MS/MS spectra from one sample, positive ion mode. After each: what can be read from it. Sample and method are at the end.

add_spectrum(spectrum_id="S1", selected_ion_mz=361.2373, collision_energy=32, charge_state="1+", msms=[(71.0857, 33, "C5H11+"), (91.0541, 19, "C7H7+"), (93.0704, 14, "C7H9+"), (99.0807, 27, "C6H11O+"), (105.0699, 22, "C8H9+"), (117.0701, 42, "C9H9+"), (121.0649, 14, "C8H9O+"), (133.0651, 19, "C9H9O+"), (135.0807, 22, "C9H11O+"), (147.0804, 15, "C10H11O+"), (169.1009, 20, "C13H13+"), (183.1163, 27, "C14H15+"), (211.1118, 40), (227.1445, 17), (307.2065, 29, "C22H27O+ (loss of 3 H2O)"), (325.2160, 89, "C22H29O2+ (loss of 2 H2O)"), (343.2264, 100, "C22H31O3+ (loss of H2O)"), (361.2384, 34, "C22H33O4+ (precursor)")])
Result: Ion formula C22H33O4+; adduct and structure open. Elutes at 814 s.

add_spectrum(spectrum_id="S2", selected_ion_mz=333.2061, collision_energy=32, charge_state="1+", msms=[(69.0691, 16, "C5H9+"), (84.9596, 21), (125.0960, 18, "C8H13O+"), (129.0706, 16, "C10H9+"), (133.0642, 17, "C9H9O+"), (147.0813, 21, "C10H11O+"), (171.1185, 13), (213.1273, 23, "C15H17O+"), (218.8690, 43), (220.8835, 19), (233.0769, 26), (248.1035, 58), (269.1912, 24, "C19H25O+ (loss of CH2O2 + H2O)"), (279.1757, 15, "C20H23O+ (loss of 3 H2O)"), (287.2013, 18, "C19H27O2+ (loss of CH2O2)"), (297.1843, 55, "C20H25O2+ (loss of 2 H2O)"), (301.1225, 13), (315.1962, 100, "C20H27O3+ (loss of H2O)")])
Result: Ion formula C20H29O4+; adduct and structure open. Elutes at 821 s.

add_spectrum(spectrum_id="S3", selected_ion_mz=345.2425, collision_energy=32, charge_state="1+", msms=[(71.0858, 12, "C5H11+"), (91.0543, 8, "C7H7+"), (93.0703, 10, "C7H9+"), (99.0807, 12, "C6H11O+"), (105.0704, 10, "C8H9+"), (119.0858, 13, "C9H11+"), (131.0868, 10), (133.0656, 10, "C9H9O+"), (185.1331, 10, "C14H17+"), (195.1173, 13), (202.8746, 10), (213.1271, 18, "C15H17O+"), (215.1456, 9), (229.1613, 9), (296.9550, 21), (309.2205, 20, "C22H29O+ (loss of 2 H2O)"), (327.2311, 73, "C22H31O2+ (loss of H2O)"), (345.2444, 100, "C22H33O3+ (precursor)")])
Result: Ion formula C22H33O3+; adduct and structure open. Elutes at 824 s.

add_spectrum(spectrum_id="S4", selected_ion_mz=291.1954, collision_energy=32, charge_state="1+", msms=[(233.1532, 4), (249.1850, 100, "C16H25O2+ (loss of C2H2O)"), (291.1962, 50, "C18H27O3+ (precursor)")])
Result: Ion formula C18H27O3+; adduct and structure open. Elutes at 827 s.

add_spectrum(spectrum_id="S5", selected_ion_mz=363.2529, collision_energy=32, charge_state="1+", msms=[(71.0858, 19, "C5H11+"), (83.0858, 14, "C6H11+"), (99.0809, 16, "C6H11O+"), (105.0698, 13, "C8H9+"), (119.0855, 16, "C9H11+"), (133.0652, 12, "C9H9O+"), (147.0811, 12, "C10H11O+"), (185.1337, 13), (195.1183, 19), (213.1266, 26), (215.1426, 13, "C15H19O+"), (229.1604, 14), (231.1392, 12, "C15H19O2+"), (247.1724, 19), (309.2198, 21), (327.2315, 66, "C22H31O2+ (loss of 2 H2O)"), (345.2422, 100, "C22H33O3+ (loss of H2O)"), (363.2498, 25, "C22H35O4+ (precursor)")])
Result: Ion formula C22H35O4+; adduct and structure open. Elutes at 829 s.

add_spectrum(spectrum_id="S6", selected_ion_mz=316.2846, collision_energy=32, charge_state="1+", msms=[(56.0500, 6, "C3H6N+"), (57.0702, 38, "C4H9+"), (70.0654, 24, "C4H8N+"), (71.0856, 25, "C5H11+"), (74.0602, 37, "C3H8NO+"), (79.0748, 9), (84.9600, 16), (85.1012, 15, "C6H13+"), (88.0758, 77, "C4H10NO+"), (102.0913, 10, "C5H12NO+"), (106.0865, 100, "C4H12NO2+"), (116.0714, 7, "C5H10NO2+"), (134.0814, 53, "C5H12NO3+"), (256.2630, 16, "C16H34NO+ (loss of C2H4O2)"), (298.3115, 26)])
Result: Ion formula C18H38NO3+; adduct and structure open. Elutes at 829 s.
Possible structures for C18H37NO3 [M+H]+ (probability): N,N-bis(2-hydroxyethyl)tetradecanamide, CCCCCCCCCCCCCC(=O)N(CCO)CCO 25%; other 75%

add_spectrum(spectrum_id="S7", selected_ion_mz=271.1693, collision_energy=32, charge_state="1+", msms=[(69.0699, 7, "C5H9+"), (81.0336, 23, "C5H5O+"), (91.0543, 7, "C7H7+"), (117.0695, 11, "C9H9+"), (129.0706, 19, "C10H9+"), (135.0448, 9, "C8H7O2+"), (141.0706, 10, "C11H9+"), (143.0858, 16, "C11H11+"), (155.0855, 30, "C12H11+"), (157.1010, 8, "C12H13+"), (169.1013, 19, "C13H13+"), (173.0598, 9, "C11H9O2+ (loss of C7H14)"), (183.0802, 14, "C13H11O+ (loss of C5H12O)"), (187.0760, 16, "C12H11O2+ (loss of C6H12)"), (201.0908, 15, "C13H13O2+ (loss of C5H10)"), (225.1637, 15, "C17H21+ (loss of CH2O2)"), (243.1743, 10, "C17H23O+ (loss of CO)"), (271.1700, 100, "C18H23O2+ (precursor)")])
Result: Ion formula C18H23O2+; adduct and structure open. Elutes at 829 s.

add_spectrum(spectrum_id="S8", selected_ion_mz=754.4894, collision_energy=32, charge_state="1+", msms=[(79.0540, 5, "C6H7+"), (86.0964, 8, "C5H12N+"), (91.0547, 7, "C7H7+"), (117.0696, 6, "C9H9+"), (131.0849, 7, "C10H11+"), (143.0882, 6), (213.1673, 5), (222.1484, 6, "C13H20NO2+"), (248.1659, 8), (299.2017, 6, "C20H27O2+"), (374.2673, 7), (418.2452, 13, "C20H36NO8+"), (420.2732, 29), (439.9140, 6), (448.3043, 21), (718.4439, 6), (736.4803, 73, "C44H66NO8+ (loss of H2O)"), (754.4881, 100, "C44H68NO9+ (precursor)")])
Result: Ion C44H68NO9+; neutral C44H67NO9, RDBE 12; structure open. Elutes at 830 s.

add_spectrum(spectrum_id="S9", selected_ion_mz=231.1745, collision_energy=32, charge_state="1+", msms=[(84.9592, 4), (91.0538, 3, "C7H7+"), (105.0704, 6, "C8H9+"), (117.0696, 3, "C9H9+"), (119.0857, 3, "C9H11+"), (129.0703, 3, "C10H9+"), (131.0862, 3, "C10H11+"), (133.1013, 3, "C10H13+ (loss of C6H10O)"), (147.0806, 17, "C10H11O+ (loss of C6H12)"), (147.1172, 3, "C11H15+ (loss of C5H8O)"), (161.0960, 3, "C11H13O+ (loss of C5H10)"), (171.1174, 3, "C13H15+ (loss of C3H8O)"), (187.1491, 5, "C14H19+ (loss of C2H4O)"), (189.1629, 4), (213.1635, 6, "C16H21+ (loss of H2O)"), (216.9247, 3), (217.0289, 5), (231.1750, 100, "C16H23O+ (precursor)")])
Result: Ion formula C16H23O+; adduct and structure open. Elutes at 835 s.

add_spectrum(spectrum_id="S10", selected_ion_mz=344.3158, collision_energy=32, charge_state="1+", msms=[(57.0700, 3), (71.0855, 2), (102.0911, 3), (120.1014, 4), (255.2319, 100, "C16H31O2+ (loss of C4H11NO)")])
Result: Ion formula C20H42NO3+; adduct and structure open. Elutes at 837 s.

add_spectrum(spectrum_id="S11", selected_ion_mz=316.2845, collision_energy=32, charge_state="1+", msms=[(57.0701, 27, "C4H9+"), (70.0653, 22, "C4H8N+"), (71.0857, 22, "C5H11+"), (74.0598, 10, "C3H8NO+"), (79.0741, 9), (79.0858, 5), (85.1011, 11, "C6H13+"), (88.0757, 69, "C4H10NO+"), (102.0917, 9, "C5H12NO+"), (106.0864, 100, "C4H12NO2+"), (134.0814, 15, "C5H12NO3+"), (256.2648, 6), (298.3120, 25), (299.2028, 5)])
Result: Ion formula C18H38NO3+; adduct and structure open. Elutes at 838 s.
Possible structures for C18H37NO3 [M+H]+ (probability): N,N-bis(2-hydroxyethyl)tetradecanamide, CCCCCCCCCCCCCC(=O)N(CCO)CCO 25%; other 75%

add_spectrum(spectrum_id="S12", selected_ion_mz=372.2205, collision_energy=32, charge_state="1+", msms=[(67.0539, 10, "C5H7+"), (69.0701, 9, "C5H9+"), (79.0544, 27, "C6H7+"), (81.0700, 13, "C6H9+"), (93.0700, 28, "C7H9+"), (95.0855, 19, "C7H11+"), (107.0855, 21, "C8H11+"), (109.1014, 14, "C8H13+"), (121.1011, 27, "C9H13+"), (122.0272, 100, "C3H8NO2S+"), (125.0596, 8, "C7H9O2+"), (135.0807, 9, "C9H11O+"), (135.1167, 17, "C10H15+"), (139.0750, 12, "C8H11O2+"), (191.1796, 66, "C14H23+"), (215.1803, 11, "C16H23+"), (251.2020, 8), (372.2204, 12, "C19H34NO4S+ (precursor)")])
Result: Ion C19H34NO4S+, likely [M+H]+ of C19H33NO4S; structure open. Elutes at 838 s.
Possible structures for C19H33NO4S [M+H]+ (probability): CCCCCCCCCC=CC=CC(CC(=O)O)SCC(N)C(=O)O (in silico) 10%; other 90%

add_spectrum(spectrum_id="S13", selected_ion_mz=279.1593, collision_energy=32, charge_state="1+", msms=[(57.0703, 6, "C4H9+"), (67.0547, 5, "C5H7+"), (71.0855, 9, "C5H11+"), (81.0703, 8, "C6H9+"), (84.9601, 9), (95.0857, 9, "C7H11+"), (123.1164, 5, "C9H15+"), (149.0236, 100, "C8H5O3+"), (167.0336, 5, "C8H7O4+"), (186.9921, 6), (205.0031, 5), (208.8844, 7), (217.0022, 9), (232.9271, 5), (233.0646, 5), (235.0139, 11), (247.0130, 6), (265.0223, 6)])
Result: Ion formula C16H23O4+; adduct and structure open. Elutes at 842 s.
Possible structures for C16H22O4 [M+H]+ (probability): Diisobutyl phthalate, CC(C)COC(=O)c1ccccc1C(=O)OCC(C)C 18%; Octyl hydrogen phthalate, CCCCCCCCOC(=O)c1ccccc1C(=O)O 12%; MEHP, CCCCC(CC)COC(=O)c1ccccc1C(=O)O 11%; Dibutyl phthalate, CCCCOC(=O)c1ccccc1C(=O)OCCCC 6%; other 53%

add_spectrum(spectrum_id="S14", selected_ion_mz=432.3111, collision_energy=32, charge_state="1+", msms=[(59.0026, 9), (76.0399, 22, "C2H6NO2+"), (81.0703, 11, "C6H9+"), (95.0863, 7, "C7H11+"), (96.9385, 7), (135.1174, 8, "C10H15+"), (147.1180, 14), (149.1328, 11, "C11H17+"), (158.0821, 20, "C7H12NO3+"), (161.1336, 10, "C12H17+"), (175.1491, 15, "C13H19+"), (189.1634, 8, "C14H21+"), (201.1648, 10, "C15H21+"), (215.1811, 10), (302.7919, 17), (321.2598, 13), (339.2698, 30, "C24H35O+ (loss of C2H7NO3)"), (414.3007, 100, "C26H40NO3+ (loss of H2O)")])
Result: [M+H-H2O]+ of C26H43NO5: Glycoursodeoxycholic acid, CC(CCC(=O)NCC(=O)O)C1CCC2C3C(O)CC4CC(O)CCC4(C)C3CCC12C, or an isomer much like it. Likely class: Steroids and steroid derivatives. Elutes at 847 s.
Possible structures (probability): Glycoursodeoxycholic acid, CC(CCC(=O)NCC(=O)O)C1CCC2C3C(O)CC4CC(O)CCC4(C)C3CCC12C as [M+H-H2O]+ 26%; CC(CCC(=O)NCC(=O)O)C1CCC2C3CC=C4CC(O)CCC4(C)C3CCC12C as [M+H]+ 9%; glycodeoxycholic acid, CC(CCC(=O)NCC(=O)O)C1CCC2C3CCC4CC(O)CCC4(C)C3CC(O)C12C as [M+H-H2O]+ 8%; Glycohyodeoxycholic acid, CC(CCC(=O)NCC(=O)O)C1CCC2C3CC(O)C4CC(O)CCC4(C)C3CCC12C as [M+H-H2O]+ 5%; other 52%

add_spectrum(spectrum_id="S15", selected_ion_mz=235.1695, collision_energy=32, charge_state="1+", msms=[(57.0702, 10, "C4H9+"), (80.9479, 2), (84.9599, 2), (100.9905, 1), (106.9641, 2), (109.1016, 1, "C8H13+"), (123.0434, 1, "C7H7O2+"), (140.8959, 2), (158.9051, 2), (163.0266, 2), (176.9167, 2), (179.1070, 18, "C11H15O2+ (loss of C4H8)"), (189.0436, 2), (203.0563, 2), (206.9271, 4), (207.0519, 3), (207.1753, 1, "C14H23O+ (loss of CO)"), (235.1696, 100, "C15H23O2+ (precursor)")])
Result: Ion formula C15H23O2+; adduct and structure open. Elutes at 851 s.
Possible structures for C15H22O2 [M+H]+ (probability): Petasol, C=C(C)C1CC2(C)C(=CC1=O)CCC(O)C2C 26%; 3,5-Ditert-butyl-4-hydroxybenzaldehyde, CC(C)(C)c1cc(C=O)cc(C(C)(C)C)c1O 12%; other 62%

add_spectrum(spectrum_id="S16", selected_ion_mz=316.2848, collision_energy=32, charge_state="1+", msms=[(57.0702, 29, "C4H9+"), (70.0652, 18, "C4H8N+"), (71.0857, 23, "C5H11+"), (74.0602, 6, "C3H8NO+"), (79.0742, 7), (85.1009, 12, "C6H13+"), (88.0758, 68, "C4H10NO+"), (102.0915, 8, "C5H12NO+"), (106.0864, 100, "C4H12NO2+"), (134.0815, 10, "C5H12NO3+"), (205.0874, 6), (256.2647, 6, "C16H34NO+ (loss of C2H4O2)"), (298.3113, 20), (299.2018, 12)])
Result: Ion formula C18H38NO3+; adduct and structure open. Elutes at 855 s.
Possible structures for C18H37NO3 [M+H]+ (probability): N,N-bis(2-hydroxyethyl)tetradecanamide, CCCCCCCCCCCCCC(=O)N(CCO)CCO 25%; other 75%

add_spectrum(spectrum_id="S17", selected_ion_mz=281.2475, collision_energy=32, charge_state="1+", msms=[(55.0546, 33, "C4H7+"), (57.0701, 36, "C4H9+"), (67.0545, 32, "C5H7+"), (69.0700, 93, "C5H9+"), (81.0700, 78, "C6H9+"), (83.0856, 92, "C6H11+"), (95.0855, 85, "C7H11+"), (97.1013, 100, "C7H13+"), (107.0856, 31, "C8H11+"), (109.1014, 62, "C8H13+"), (111.1170, 45, "C8H15+"), (119.0854, 29, "C9H11+"), (123.1165, 31, "C9H15+"), (133.1011, 44, "C10H13+"), (147.1169, 41, "C11H15+"), (161.1319, 36), (245.2263, 62, "C18H29+ (loss of 2 H2O)"), (263.2377, 55, "C18H31O+ (loss of H2O)")])
Result: Ion formula C18H33O2+; adduct and structure open. Likely class: Fatty Acyls. Elutes at 856 s.

add_spectrum(spectrum_id="S18", selected_ion_mz=235.1696, collision_energy=32, charge_state="1+", msms=[(57.0703, 9, "C4H9+"), (84.9595, 3), (95.0854, 3, "C7H11+"), (100.9903, 1), (104.9486, 1), (106.9635, 3), (109.1012, 1, "C8H13+"), (140.8952, 3), (158.9055, 2), (163.0271, 1), (176.9166, 2), (179.1067, 19, "C11H15O2+ (loss of C4H8)"), (188.9170, 2), (189.0429, 4), (206.9281, 6), (207.0535, 3), (224.9394, 2), (235.1699, 100, "C15H23O2+ (precursor)")])
Result: Ion formula C15H23O2+; adduct and structure open. Elutes at 856 s.
Possible structures for C15H22O2 [M+H]+ (probability): 3,5-Ditert-butyl-4-hydroxybenzaldehyde, CC(C)(C)c1cc(C=O)cc(C(C)(C)C)c1O 7%; 3,5-Di-tert-butylsalicylaldehyde, CC(C)(C)c1cc(C=O)c(O)c(C(C)(C)C)c1 5%; other 88%

add_spectrum(spectrum_id="S19", selected_ion_mz=299.2008, collision_energy=32, charge_state="1+", msms=[(80.9485, 18), (95.0846, 17), (133.0655, 23, "C9H9O+"), (133.1025, 16), (145.0652, 19, "C10H9O+"), (155.0851, 21, "C12H11+"), (159.0799, 61, "C11H11O+"), (183.1167, 20, "C14H15+"), (191.1437, 19, "C13H19O+"), (203.1427, 31, "C14H19O+ (loss of C6H8O)"), (215.1433, 100, "C15H19O+ (loss of C5H8O)"), (229.0112, 19), (253.1978, 37), (255.8653, 23), (263.1801, 23, "C20H23+ (loss of 2 H2O)"), (281.1928, 55), (285.0302, 39), (285.8640, 17)])
Result: Ion formula C20H27O2+; adduct and structure open. Elutes at 859 s.
Possible structures for C20H26O2 [M+H]+ (probability): Norethynodrel, C#CC1(O)CCC2C3CCC4=C(CCC(=O)C4)C3CCC21C 19%; C=CC12CCc3cc(O)ccc3C1CCC1(C)C(O)CCC12 4%; other 77%

add_spectrum(spectrum_id="S20", selected_ion_mz=283.2632, collision_energy=32, charge_state="1+", msms=[(55.0547, 1, "C4H7+"), (57.0703, 5, "C4H9+"), (67.0546, 1, "C5H7+"), (69.0701, 2, "C5H9+"), (71.0857, 3, "C5H11+"), (73.0286, 1, "C3H5O2+"), (81.0699, 2, "C6H9+"), (83.0858, 2, "C6H11+"), (84.9596, 2), (85.1013, 2, "C6H13+"), (95.0853, 3, "C7H11+"), (97.1017, 1, "C7H13+"), (109.1012, 1, "C8H13+"), (169.1017, 3), (195.1179, 1), (251.1811, 1), (265.1942, 2), (283.2642, 100, "C18H35O2+ (precursor)")])
Result: Ion formula C18H35O2+; adduct and structure open. Elutes at 863 s.
Possible structures for C18H36O3 [M+H-H2O]+ (probability): 2-Hydroxyethyl palmitate, CCCCCCCCCCCCCCCC(=O)OCCO 28%; other 72%

add_spectrum(spectrum_id="S21", selected_ion_mz=317.2112, collision_energy=32, charge_state="1+", msms=[(106.0865, 7), (109.0653, 7, "C7H9O+"), (117.0699, 10, "C9H9+"), (133.0652, 11, "C9H9O+"), (145.0649, 22, "C10H9O+"), (147.0807, 7, "C10H11O+"), (159.0807, 59, "C11H11O+"), (169.1013, 7, "C13H13+"), (183.1166, 6, "C14H15+"), (191.1431, 14, "C13H19O+"), (203.1429, 16, "C14H19O+"), (211.1116, 12), (215.1433, 100, "C15H19O+"), (253.1983, 8), (263.1812, 6), (281.1905, 34, "C20H25O+ (loss of 2 H2O)"), (299.2008, 82, "C20H27O2+ (loss of H2O)"), (317.2086, 22, "C20H29O3+ (precursor)")])
Result: Ion formula C20H29O3+; adduct and structure open. Elutes at 867 s.

add_spectrum(spectrum_id="S22", selected_ion_mz=299.2004, collision_energy=32, charge_state="1+", msms=[(109.0650, 8, "C7H9O+"), (117.0701, 10, "C9H9+"), (121.0649, 7, "C8H9O+"), (133.0652, 12, "C9H9O+"), (145.0648, 25, "C10H9O+"), (147.0801, 9, "C10H11O+"), (155.0859, 7, "C12H11+"), (159.0806, 63, "C11H11O+"), (169.1010, 8, "C13H13+"), (183.1167, 8, "C14H15+"), (191.1430, 16, "C13H19O+"), (197.0957, 8, "C14H13O+"), (203.1432, 25, "C14H19O+ (loss of C6H8O)"), (211.1110, 13), (215.1433, 98, "C15H19O+ (loss of C5H8O)"), (253.1971, 7), (281.1901, 35, "C20H25O+ (loss of H2O)"), (299.2018, 100, "C20H27O2+ (precursor)")])
Result: Ion formula C20H27O2+; adduct and structure open. Elutes at 867 s.

add_spectrum(spectrum_id="S23", selected_ion_mz=281.1900, collision_energy=32, charge_state="1+", msms=[(81.0697, 2, "C6H9+"), (95.0856, 2, "C7H11+"), (105.0702, 2, "C8H9+"), (155.0848, 4, "C12H11+"), (167.0841, 2), (169.1018, 3, "C13H13+"), (180.8881, 2), (183.0803, 4, "C13H11O+ (loss of C7H14)"), (183.1168, 3, "C14H15+ (loss of C6H10O)"), (185.0952, 2), (193.1013, 4, "C15H13+ (loss of C5H12O)"), (197.0958, 8, "C14H13O+ (loss of C6H12)"), (207.1178, 4, "C16H15+ (loss of C4H10O)"), (211.1114, 14, "C15H15O+ (loss of C5H10)"), (225.1269, 7, "C16H17O+ (loss of C4H8)"), (253.1965, 3), (263.1797, 4, "C20H23+ (loss of H2O)"), (281.1901, 100, "C20H25O+ (precursor)")])
Result: Ion formula C20H25O+; adduct and structure open. May be an in-source fragment. Elutes at 868 s.

add_spectrum(spectrum_id="S24", selected_ion_mz=283.2631, collision_energy=32, charge_state="1+", msms=[(57.0704, 6, "C4H9+"), (67.0540, 2, "C5H7+"), (69.0702, 3, "C5H9+"), (71.0853, 3, "C5H11+"), (81.0706, 3, "C6H9+"), (83.0853, 3, "C6H11+"), (84.9595, 4), (85.1008, 2, "C6H13+"), (95.0856, 5, "C7H11+"), (97.1010, 2, "C7H13+"), (109.1009, 3, "C8H13+"), (121.1012, 1, "C9H13+"), (135.1163, 2, "C10H15+"), (149.1318, 1, "C11H17+"), (251.1807, 2), (255.8835, 2), (256.8825, 1), (283.2643, 100, "C18H35O2+ (precursor)")])
Result: Ion formula C18H35O2+; adduct and structure open. Likely class: Fatty Acyls. Elutes at 869 s.

add_spectrum(spectrum_id="S25", selected_ion_mz=299.2007, collision_energy=32, charge_state="1+", msms=[(57.0702, 79, "C4H9+"), (67.0543, 42, "C5H7+"), (69.0705, 68, "C5H9+"), (71.0858, 98, "C5H11+"), (81.0698, 95, "C6H9+"), (83.0853, 80, "C6H11+"), (95.0853, 100, "C7H11+"), (97.1016, 90, "C7H13+"), (109.1012, 55, "C8H13+"), (111.1169, 50, "C8H15+"), (123.1161, 45, "C9H15+"), (141.1270, 53, "C9H17O+"), (155.1442, 74), (159.0805, 46, "C11H11O+"), (215.1430, 68, "C15H19O+ (loss of C5H8O)"), (245.2281, 65), (263.2370, 57), (281.1882, 44)])
Result: Ion formula C20H27O2+; adduct and structure open. Elutes at 871 s.
Possible structures for C20H28O3 [M+H-H2O]+ (probability): 15-deoxy-PGJ2, CCCCCC=CC=C1C(=O)C=CC1CC=CCCCC(=O)O 30%; other 70%

add_spectrum(spectrum_id="S26", selected_ion_mz=235.1664, collision_energy=32, charge_state="1+", msms=[(57.0703, 13, "C4H9+"), (67.0543, 4, "C5H7+"), (81.0698, 7, "C6H9+"), (84.9601, 3), (95.0855, 8, "C7H11+"), (104.9480, 3), (106.9642, 4), (109.1016, 8, "C8H13+"), (123.1170, 5, "C9H15+"), (140.8946, 4), (158.9050, 3), (179.1067, 20, "C11H15O2+ (loss of C4H8)"), (188.9176, 2), (189.0407, 4), (206.9277, 6), (207.0548, 4), (217.1967, 3), (235.1700, 100, "C15H23O2+ (precursor)")])
Result: Ion formula C15H23O2+; adduct and structure open. Elutes at 872 s.
Possible structures for C15H22O2 [M+H]+ (probability): 3,5-Ditert-butyl-4-hydroxybenzaldehyde, CC(C)(C)c1cc(C=O)cc(C(C)(C)C)c1O 7%; 3,5-Di-tert-butylsalicylaldehyde, CC(C)(C)c1cc(C=O)c(O)c(C(C)(C)C)c1 4%; other 89%

add_spectrum(spectrum_id="S27", selected_ion_mz=279.1594, collision_energy=32, charge_state="1+", msms=[(57.0702, 4), (67.0544, 3), (81.0699, 3), (84.9598, 4), (95.0860, 3), (121.1010, 2), (123.1159, 2), (148.9955, 2), (149.0235, 100, "C8H5O3+"), (205.0007, 4), (208.8842, 2), (217.0014, 5), (232.9216, 3), (235.0121, 6), (247.0117, 4), (265.0243, 3)])
Result: Ion C16H23O4+, likely [M+H]+ of C16H22O4; structure open. Elutes at 872 s.
Possible structures for C16H22O4 [M+H]+ (probability): Dibutyl phthalate, CCCCOC(=O)c1ccccc1C(=O)OCCCC 35%; O=C1CCC2(CC1)OOC1(O2)C2CC3CC(C2)CC1C3 10%; Octyl hydrogen phthalate, CCCCCCCCOC(=O)c1ccccc1C(=O)O 7%; Butyl isobutyl phthalate, CCCCOC(=O)c1ccccc1C(=O)OCC(C)C 7%; Diisobutyl phthalate, CC(C)COC(=O)c1ccccc1C(=O)OCC(C)C 5%; other 36%

add_spectrum(spectrum_id="S28", selected_ion_mz=235.1696, collision_energy=32, charge_state="1+", msms=[(57.0703, 10, "C4H9+"), (71.0855, 3, "C5H11+"), (84.9592, 3), (95.0860, 2, "C7H11+"), (104.9489, 2), (106.9638, 4), (140.8951, 4), (151.0751, 4, "C9H11O2+ (loss of C6H12)"), (158.9067, 3), (165.0915, 5, "C10H13O2+ (loss of C5H10)"), (179.1071, 19, "C11H15O2+ (loss of C4H8)"), (188.9166, 2), (189.0424, 3), (206.9274, 6), (207.0537, 4), (217.1961, 2), (224.9375, 2), (235.1698, 100, "C15H23O2+ (precursor)")])
Result: Ion formula C15H23O2+; adduct and structure open. Elutes at 874 s.
Possible structures for C15H22O2 [M+H]+ (probability): Petasol, C=C(C)C1CC2(C)C(=CC1=O)CCC(O)C2C 21%; other 79%

add_spectrum(spectrum_id="S29", selected_ion_mz=279.1594, collision_energy=32, charge_state="1+", msms=[(57.0704, 4), (72.9367, 3), (80.9482, 3), (84.9602, 7), (95.0851, 2), (109.1021, 2), (149.0235, 100, "C8H5O3+"), (149.0508, 4), (186.9904, 3), (190.8736, 2), (205.0018, 3), (208.8835, 4), (217.0020, 5), (233.0698, 3), (235.0126, 8), (247.0125, 5), (251.0809, 2), (265.0255, 5)])
Result: Ion formula C16H23O4+; adduct and structure open. Elutes at 876 s.
Possible structures for C16H22O4 [M+H]+ (probability): O=C1CCC2(CC1)OOC1(O2)C2CC3CC(C2)CC1C3 32%; Dibutyl phthalate, CCCCOC(=O)c1ccccc1C(=O)OCCCC 28%; Diisobutyl phthalate, CC(C)COC(=O)c1ccccc1C(=O)OCC(C)C 7%; other 33%

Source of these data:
Sample origin: Homo sapiens
Instrument: Thermo Q Exactive HF-X Orbitrap
Clinical group: low semen quality
Birth outcome: Live birth
Material: seminal plasma
This injection: chromatography: Reversed phase; Acquity UPLC HSS T3 C18 (100 x 2.1mm, 1.8um); seminal quality: LSQ
Title: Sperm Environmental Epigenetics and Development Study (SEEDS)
